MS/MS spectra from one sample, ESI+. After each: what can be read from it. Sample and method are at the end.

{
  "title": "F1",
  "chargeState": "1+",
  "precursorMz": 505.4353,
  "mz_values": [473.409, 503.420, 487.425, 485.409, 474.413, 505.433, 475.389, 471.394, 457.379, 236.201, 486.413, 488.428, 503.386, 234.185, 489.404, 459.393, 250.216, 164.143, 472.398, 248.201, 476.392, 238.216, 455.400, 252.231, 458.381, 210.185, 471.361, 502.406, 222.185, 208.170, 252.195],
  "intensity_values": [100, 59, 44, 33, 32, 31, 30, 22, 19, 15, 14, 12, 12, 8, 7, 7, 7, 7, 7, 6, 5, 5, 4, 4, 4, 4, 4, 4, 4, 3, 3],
  "label": ["C30H53N2O2+ loss of CH4O", "", "C31H55N2O2+ loss of H2O", "", "", "precursor", "C29H51N2O3+ loss of C2H6", "C30H51N2O2+ loss of CH6O", "C29H49N2O2+ loss of C2H8O", "C15H26NO+", "", "", "", "C15H24NO+", "C30H53N2O3+ loss of CH4", "C29H51N2O2+ loss of C2H6O", "C16H28NO+", "C11H18N+", "", "C16H26NO+", "", "C15H28NO+", "C30H51N2O+ loss of CH6O2", "", "", "", "", "", "", "", ""]
}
Ion formula probably C31H57N2O3+. Eluted at 315 s.

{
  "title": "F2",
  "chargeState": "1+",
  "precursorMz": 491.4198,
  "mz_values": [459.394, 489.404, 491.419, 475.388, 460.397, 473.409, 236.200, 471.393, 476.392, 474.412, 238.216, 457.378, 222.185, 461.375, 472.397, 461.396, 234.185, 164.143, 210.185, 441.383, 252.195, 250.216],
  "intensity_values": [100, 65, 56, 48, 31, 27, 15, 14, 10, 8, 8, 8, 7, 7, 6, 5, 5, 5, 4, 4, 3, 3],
  "label": ["C29H51N2O2+ loss of CH4O", "", "precursor", "C29H51N2O3+ loss of CH4", "", "C30H53N2O2+ loss of H2O", "C15H26NO+", "", "", "", "C15H28NO+", "C29H49N2O2+ loss of CH6O", "C14H24NO+", "C28H49N2O3+ loss of C2H6", "", "", "C15H24NO+", "C11H18N+", "C13H24NO+", "", "", ""]
}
Ion formula C30H55N2O3+; adduct and structure open. Eluted at 316 s.

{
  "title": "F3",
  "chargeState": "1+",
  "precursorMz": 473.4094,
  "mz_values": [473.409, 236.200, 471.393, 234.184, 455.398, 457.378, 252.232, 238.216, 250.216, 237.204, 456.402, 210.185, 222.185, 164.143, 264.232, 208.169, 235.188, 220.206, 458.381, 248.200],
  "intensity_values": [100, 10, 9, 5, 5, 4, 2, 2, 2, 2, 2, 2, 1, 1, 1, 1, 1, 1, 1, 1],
  "label": ["precursor", "C15H26NO+", "", "C15H24NO+", "C30H51N2O+ loss of H2O", "C29H49N2O2+ loss of CH4", "C16H30NO+", "C15H28NO+", "C16H28NO+", "", "", "C13H24NO+", "C14H24NO+", "C11H18N+", "C17H30NO+", "C13H22NO+", "", "C15H26N+", "", "C16H26NO+"]
}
Ion formula C30H53N2O2+; adduct and structure open. Eluted at 318 s.

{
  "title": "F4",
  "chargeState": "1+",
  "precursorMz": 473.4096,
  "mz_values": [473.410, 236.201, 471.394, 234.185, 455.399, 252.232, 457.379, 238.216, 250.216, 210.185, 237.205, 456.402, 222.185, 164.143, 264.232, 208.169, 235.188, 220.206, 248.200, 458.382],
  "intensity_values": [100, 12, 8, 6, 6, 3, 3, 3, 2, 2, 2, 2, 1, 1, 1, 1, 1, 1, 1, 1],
  "label": ["precursor", "C15H26NO+", "", "C15H24NO+", "C30H51N2O+ loss of H2O", "C16H30NO+", "C29H49N2O2+ loss of CH4", "C15H28NO+", "C16H28NO+", "C13H24NO+", "", "", "C14H24NO+", "C11H18N+", "C17H30NO+", "C13H22NO+", "", "C15H26N+", "C16H26NO+", ""]
}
Ion formula C30H53N2O2+; adduct and structure open. Eluted at 320 s.

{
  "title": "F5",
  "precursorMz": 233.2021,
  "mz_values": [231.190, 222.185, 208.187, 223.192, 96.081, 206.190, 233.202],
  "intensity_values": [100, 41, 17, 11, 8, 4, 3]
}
No confident match or formula. Eluted at 325 s.

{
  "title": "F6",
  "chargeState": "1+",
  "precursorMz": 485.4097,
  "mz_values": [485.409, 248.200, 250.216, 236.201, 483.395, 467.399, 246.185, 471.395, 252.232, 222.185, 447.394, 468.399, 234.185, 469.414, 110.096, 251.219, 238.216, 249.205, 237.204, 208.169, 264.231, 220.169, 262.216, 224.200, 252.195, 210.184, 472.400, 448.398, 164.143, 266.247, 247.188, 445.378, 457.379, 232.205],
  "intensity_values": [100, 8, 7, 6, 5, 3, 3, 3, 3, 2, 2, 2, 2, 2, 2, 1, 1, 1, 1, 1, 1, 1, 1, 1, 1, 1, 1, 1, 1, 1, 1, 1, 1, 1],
  "label": ["precursor", "C16H26NO+", "C16H28NO+", "C15H26NO+", "", "C31H51N2O+ loss of H2O", "C16H24NO+", "C30H51N2O2+ loss of CH2", "C16H30NO+", "C14H24NO+", "C28H51N2O2+ loss of C3H2", "", "C15H24NO+", "", "C7H12N+", "", "C15H28NO+", "", "", "C13H22NO+", "C17H30NO+", "C14H22NO+", "C17H28NO+", "C14H26NO+", "C15H26NO2+", "C13H24NO+", "", "", "C11H18N+", "C17H32NO+", "", "C28H49N2O2+ loss of C3H4", "C29H49N2O2+ loss of C2H4", "C16H26N+"]
}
Ion formula C31H53N2O2+; adduct and structure open. Eluted at 327 s.

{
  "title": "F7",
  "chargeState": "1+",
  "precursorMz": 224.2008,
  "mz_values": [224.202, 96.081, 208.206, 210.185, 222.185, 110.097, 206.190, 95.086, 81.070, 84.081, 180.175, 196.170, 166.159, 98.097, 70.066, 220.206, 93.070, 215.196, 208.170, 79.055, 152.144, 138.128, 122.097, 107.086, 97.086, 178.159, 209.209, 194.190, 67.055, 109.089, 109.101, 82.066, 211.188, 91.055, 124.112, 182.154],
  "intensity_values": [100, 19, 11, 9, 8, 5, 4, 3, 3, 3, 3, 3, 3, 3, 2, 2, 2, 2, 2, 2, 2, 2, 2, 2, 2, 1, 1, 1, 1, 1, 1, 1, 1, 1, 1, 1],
  "label": ["precursor", "C6H10N+", "", "C13H24NO+ loss of CH2", "", "C7H12N+", "C14H24N+ loss of H2O", "C7H11+", "C6H9+", "C5H10N+", "C12H22N+ loss of C2H4O", "C12H22NO+ loss of C2H4", "C11H20N+ loss of C3H6O", "C6H12N+", "C4H8N+", "", "C7H9+", "", "C13H22NO+ loss of CH4", "C6H7+", "C10H18N+ loss of C4H8O", "C9H16N+ loss of C5H10O", "C8H12N+", "C8H11+", "", "C12H20N+ loss of C2H6O", "", "C13H24N+ loss of CH2O", "C5H7+", "", "C8H13+", "C5H8N+", "", "C7H7+", "C8H14N+", "C11H20NO+ loss of C3H6"]
}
Ion formula C14H26NO+; adduct and structure open. Eluted at 330 s.

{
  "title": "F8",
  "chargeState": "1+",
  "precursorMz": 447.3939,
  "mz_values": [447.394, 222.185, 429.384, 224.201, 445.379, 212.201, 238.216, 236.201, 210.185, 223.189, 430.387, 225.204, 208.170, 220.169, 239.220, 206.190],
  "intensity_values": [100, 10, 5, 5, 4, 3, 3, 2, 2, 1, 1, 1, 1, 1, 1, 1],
  "label": ["precursor", "C14H24NO+", "C28H49N2O+ loss of H2O", "C14H26NO+", "", "C13H26NO+", "C15H28NO+", "C15H26NO+", "C13H24NO+", "", "", "", "C13H22NO+", "C14H22NO+", "", "C14H24N+"]
}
Ion formula C28H51N2O2+; adduct and structure open. Eluted at 330 s.

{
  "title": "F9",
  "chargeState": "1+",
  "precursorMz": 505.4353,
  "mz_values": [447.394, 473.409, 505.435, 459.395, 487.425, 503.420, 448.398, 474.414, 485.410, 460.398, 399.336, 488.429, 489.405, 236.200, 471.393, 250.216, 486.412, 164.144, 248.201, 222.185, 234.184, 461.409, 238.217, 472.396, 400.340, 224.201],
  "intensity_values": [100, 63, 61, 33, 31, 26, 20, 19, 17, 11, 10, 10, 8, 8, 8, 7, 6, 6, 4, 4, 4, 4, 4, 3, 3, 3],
  "label": ["C28H51N2O2+ loss of C3H6O", "C30H53N2O2+ loss of CH4O", "precursor", "C29H51N2O2+ loss of C2H6O", "C31H55N2O2+ loss of H2O", "", "", "", "", "", "", "", "C30H53N2O3+ loss of CH4", "C15H26NO+", "C30H51N2O2+ loss of CH6O", "C16H28NO+", "", "C11H18N+", "C16H26NO+", "C14H24NO+", "C15H24NO+", "", "", "", "", ""]
}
Ion formula probably C31H57N2O3+. Eluted at 332 s.

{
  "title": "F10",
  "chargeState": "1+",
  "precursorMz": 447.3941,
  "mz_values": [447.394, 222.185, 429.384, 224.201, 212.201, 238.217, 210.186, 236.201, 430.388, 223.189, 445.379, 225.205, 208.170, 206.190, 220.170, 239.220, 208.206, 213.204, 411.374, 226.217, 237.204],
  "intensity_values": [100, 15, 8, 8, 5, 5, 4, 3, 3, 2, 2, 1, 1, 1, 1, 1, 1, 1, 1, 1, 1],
  "label": ["precursor", "C14H24NO+", "C28H49N2O+ loss of H2O", "C14H26NO+", "C13H26NO+", "C15H28NO+", "C13H24NO+", "C15H26NO+", "", "", "", "", "C13H22NO+", "C14H24N+", "C14H22NO+", "", "C14H26N+", "", "C28H47N2+ loss of 2 H2O", "C14H28NO+", ""]
}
Ion formula C28H51N2O2+; adduct and structure open. Eluted at 333 s.

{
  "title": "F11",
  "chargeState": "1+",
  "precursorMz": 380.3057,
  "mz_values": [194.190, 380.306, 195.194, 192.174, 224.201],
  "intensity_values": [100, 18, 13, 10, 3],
  "label": ["C13H24N+", "precursor", "", "C13H22N+", ""]
}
Ion formula C25H38N3+; adduct and structure open. This ion alone may not settle the call. Eluted at 334 s.

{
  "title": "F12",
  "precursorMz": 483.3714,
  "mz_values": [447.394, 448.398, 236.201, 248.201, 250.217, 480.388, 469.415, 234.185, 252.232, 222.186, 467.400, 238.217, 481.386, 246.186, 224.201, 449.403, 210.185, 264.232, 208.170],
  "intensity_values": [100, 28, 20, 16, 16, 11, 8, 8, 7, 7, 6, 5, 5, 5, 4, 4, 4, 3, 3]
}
No annotation. Eluted at 335 s.

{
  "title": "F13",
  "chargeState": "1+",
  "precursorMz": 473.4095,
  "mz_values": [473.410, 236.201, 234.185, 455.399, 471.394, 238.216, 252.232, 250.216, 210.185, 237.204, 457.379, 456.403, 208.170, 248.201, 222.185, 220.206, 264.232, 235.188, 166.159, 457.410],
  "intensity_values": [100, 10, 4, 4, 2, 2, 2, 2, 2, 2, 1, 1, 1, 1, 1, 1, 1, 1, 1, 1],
  "label": ["precursor", "C15H26NO+", "C15H24NO+", "C30H51N2O+ loss of H2O", "", "C15H28NO+", "C16H30NO+", "C16H28NO+", "C13H24NO+", "", "C29H49N2O2+ loss of CH4", "", "C13H22NO+", "C16H26NO+", "C14H24NO+", "C15H26N+", "C17H30NO+", "", "C11H20N+", ""]
}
Ion C30H53N2O2+, likely [M+H]+ of C30H52N2O2; structure open. Eluted at 337 s.
Candidates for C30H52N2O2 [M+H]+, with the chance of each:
27% CC1CN2CCCC3CCCCCCC4OC5C(CCCCCC(C1=O)C32)CCCN5CC4C
73% something else

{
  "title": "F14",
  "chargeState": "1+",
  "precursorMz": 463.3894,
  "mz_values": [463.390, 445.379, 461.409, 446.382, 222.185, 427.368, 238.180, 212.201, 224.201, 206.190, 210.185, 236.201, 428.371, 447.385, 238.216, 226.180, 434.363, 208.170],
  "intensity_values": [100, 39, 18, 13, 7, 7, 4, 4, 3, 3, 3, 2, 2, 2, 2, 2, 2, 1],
  "label": ["precursor", "C28H49N2O2+ loss of H2O", "", "", "C14H24NO+", "C28H47N2O+ loss of 2 H2O", "C14H24NO2+", "C13H26NO+", "C14H26NO+", "C14H24N+", "C13H24NO+", "C15H26NO+", "", "", "C15H28NO+", "C13H24NO2+", "C27H48NO3+ loss of CH3N", ""]
}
Ion C28H51N2O3+, likely [M+H]+ of C28H50N2O3; structure open. Class: Piperidines. Eluted at 340 s.
Candidates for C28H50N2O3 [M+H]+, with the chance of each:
30% xestospongin B, OC12CCCCCCC3CCN4CCCC(CCCCCCC5CCN(CCC1)C2O5)C4O3
4% hydroxyxestospongin A, OC1CC2CCCCCCC3CCN4CCCC(CCCCCCC5CCN(C1)C2O5)C4O3
66% something else

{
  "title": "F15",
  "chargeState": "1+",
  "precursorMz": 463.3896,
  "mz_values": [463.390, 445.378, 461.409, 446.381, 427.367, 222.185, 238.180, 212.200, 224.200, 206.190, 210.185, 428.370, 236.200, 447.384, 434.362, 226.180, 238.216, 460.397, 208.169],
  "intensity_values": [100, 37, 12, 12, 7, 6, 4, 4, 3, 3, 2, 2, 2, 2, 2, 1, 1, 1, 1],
  "label": ["precursor", "C28H49N2O2+ loss of H2O", "", "", "C28H47N2O+ loss of 2 H2O", "C14H24NO+", "C14H24NO2+", "C13H26NO+", "C14H26NO+", "C14H24N+", "C13H24NO+", "", "C15H26NO+", "", "C27H48NO3+ loss of CH3N", "C13H24NO2+", "", "", ""]
}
Ion C28H51N2O3+, likely [M+H]+ of C28H50N2O3; structure open. Class: Piperidines. Eluted at 342 s.
Candidates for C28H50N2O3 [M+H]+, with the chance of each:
30% xestospongin B, OC12CCCCCCC3CCN4CCCC(CCCCCCC5CCN(CCC1)C2O5)C4O3
4% hydroxyxestospongin A, OC1CC2CCCCCCC3CCN4CCCC(CCCCCCC5CCN(C1)C2O5)C4O3
66% something else

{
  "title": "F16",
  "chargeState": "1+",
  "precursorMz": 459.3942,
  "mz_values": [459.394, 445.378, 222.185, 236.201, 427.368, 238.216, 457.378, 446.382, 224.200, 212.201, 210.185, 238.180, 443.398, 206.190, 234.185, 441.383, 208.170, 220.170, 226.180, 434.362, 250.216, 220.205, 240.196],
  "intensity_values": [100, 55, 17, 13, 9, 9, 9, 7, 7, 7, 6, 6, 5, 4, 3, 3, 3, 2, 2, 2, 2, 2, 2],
  "label": ["precursor", "C28H49N2O2+ loss of CH2", "C14H24NO+", "C15H26NO+", "C28H47N2O+ loss of CH4O", "C15H28NO+", "", "", "C14H26NO+", "C13H26NO+", "C13H24NO+", "C14H24NO2+", "", "C14H24N+", "C15H24NO+", "C29H49N2O+ loss of H2O", "C13H22NO+", "C14H22NO+", "C13H24NO2+", "", "", "", ""]
}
Ion C29H51N2O2+, likely [M+H]+ of C29H50N2O2; structure open. Eluted at 343 s.

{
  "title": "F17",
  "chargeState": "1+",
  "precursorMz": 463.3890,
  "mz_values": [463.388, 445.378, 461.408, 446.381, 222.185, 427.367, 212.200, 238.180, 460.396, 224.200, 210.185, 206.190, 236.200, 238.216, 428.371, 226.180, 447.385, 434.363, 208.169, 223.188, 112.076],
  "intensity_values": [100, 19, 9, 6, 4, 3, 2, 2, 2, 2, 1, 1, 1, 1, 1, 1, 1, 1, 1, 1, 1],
  "label": ["precursor", "C28H49N2O2+ loss of H2O", "", "", "C14H24NO+", "C28H47N2O+ loss of 2 H2O", "C13H26NO+", "C14H24NO2+", "", "C14H26NO+", "C13H24NO+", "C14H24N+", "C15H26NO+", "C15H28NO+", "", "C13H24NO2+", "", "", "", "", ""]
}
Ion C28H51N2O3+, likely [M+H]+ of C28H50N2O3; structure open. Class: Piperidines. Eluted at 343 s.
Candidates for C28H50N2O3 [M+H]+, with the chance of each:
30% xestospongin B, OC12CCCCCCC3CCN4CCCC(CCCCCCC5CCN(CCC1)C2O5)C4O3
4% hydroxyxestospongin A, OC1CC2CCCCCCC3CCN4CCCC(CCCCCCC5CCN(C1)C2O5)C4O3
66% something else

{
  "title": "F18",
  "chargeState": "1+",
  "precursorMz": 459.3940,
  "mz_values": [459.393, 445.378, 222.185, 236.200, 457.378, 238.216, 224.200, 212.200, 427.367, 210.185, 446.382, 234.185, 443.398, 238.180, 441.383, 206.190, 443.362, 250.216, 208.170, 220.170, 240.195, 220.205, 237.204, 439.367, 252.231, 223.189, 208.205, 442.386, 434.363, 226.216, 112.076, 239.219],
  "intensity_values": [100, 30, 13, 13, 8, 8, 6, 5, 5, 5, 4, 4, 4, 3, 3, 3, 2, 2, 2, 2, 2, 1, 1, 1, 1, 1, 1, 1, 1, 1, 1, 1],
  "label": ["precursor", "C28H49N2O2+ loss of CH2", "C14H24NO+", "C15H26NO+", "", "C15H28NO+", "C14H26NO+", "C13H26NO+", "C28H47N2O+ loss of CH4O", "C13H24NO+", "", "C15H24NO+", "", "C14H24NO2+", "C29H49N2O+ loss of H2O", "C14H24N+", "C28H47N2O2+ loss of CH4", "C16H28NO+", "C13H22NO+", "C14H22NO+", "C14H26NO2+", "C15H26N+", "", "", "", "", "", "", "", "", "", ""]
}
Ion formula C29H51N2O2+; adduct and structure open. Eluted at 344 s.

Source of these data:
Species: Xestospongia (sponge)
Preparation in this study: Freeze-dried sponge tissue extracted in dichloromethane-methanol 1:1, resuspended in methanol; C18 reversed-phase UPLC, Bruker ImpactII Qq-TOF, positive ESI, data-dependent MS/MS.
This injection: setting: Solomon Islands; method: C18 reversed phase, positive ESI, Bruker ImpactII Qq-TOF; extract: dichloromethane-methanol (1:1); material: frozen sponge tissue
Dataset: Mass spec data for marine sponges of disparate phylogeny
Tags: Marine sponge, Natural products
